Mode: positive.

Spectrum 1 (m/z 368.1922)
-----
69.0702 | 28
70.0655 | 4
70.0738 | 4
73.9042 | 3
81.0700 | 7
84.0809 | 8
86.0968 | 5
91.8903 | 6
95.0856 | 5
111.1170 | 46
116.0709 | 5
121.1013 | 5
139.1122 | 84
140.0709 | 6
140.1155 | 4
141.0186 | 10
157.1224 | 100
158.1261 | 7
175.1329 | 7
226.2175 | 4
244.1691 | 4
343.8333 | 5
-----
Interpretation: Ion C15H30NO9+, likely [M+NH4]+ of C15H26O9; structure open. Confidence 0.97. Elutes at 2.8 min.
Peak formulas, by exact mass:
  69.0702: C5H9+
  81.0700: C6H9+
  95.0856: C7H11+
  111.1170: C8H15+
  121.1013: C9H13+
  139.1122: C9H15O+
  141.0186: C6H5O4+
  157.1224: C9H17O2+
  175.1329: C9H19O3+

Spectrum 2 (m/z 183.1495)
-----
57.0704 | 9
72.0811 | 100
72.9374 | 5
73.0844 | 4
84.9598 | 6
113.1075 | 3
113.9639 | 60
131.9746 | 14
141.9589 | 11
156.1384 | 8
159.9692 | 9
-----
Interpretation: Ion C10H19N2O+, likely [M+H]+ of C10H18N2O; structure open. Confidence 0.95. Elutes at 3.3 min.
Peak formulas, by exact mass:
  57.0704: C4H9+
  72.0811: C4H10N+
  156.1384: C9H18NO+

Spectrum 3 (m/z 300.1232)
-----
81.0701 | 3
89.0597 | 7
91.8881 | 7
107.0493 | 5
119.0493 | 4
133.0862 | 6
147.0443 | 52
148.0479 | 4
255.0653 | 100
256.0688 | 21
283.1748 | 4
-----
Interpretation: Ion C17H18NO4+, likely [M+NH4]+ of C17H14O4; structure open. Confidence 0.71. Elutes at 3.4 min.
Peak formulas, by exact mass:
  107.0493: C7H7O+
  147.0443: C9H7O2+
  255.0653: C15H11O4+

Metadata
Organism: Mus musculus
Instrument: Q Exactive
Treatment: mono-colonized with Fusicatenibacter saccharivorans
Material: feces
Dataset: Mono-Colonized GF Reporter Mice
Tags: Germ-free, Mouse
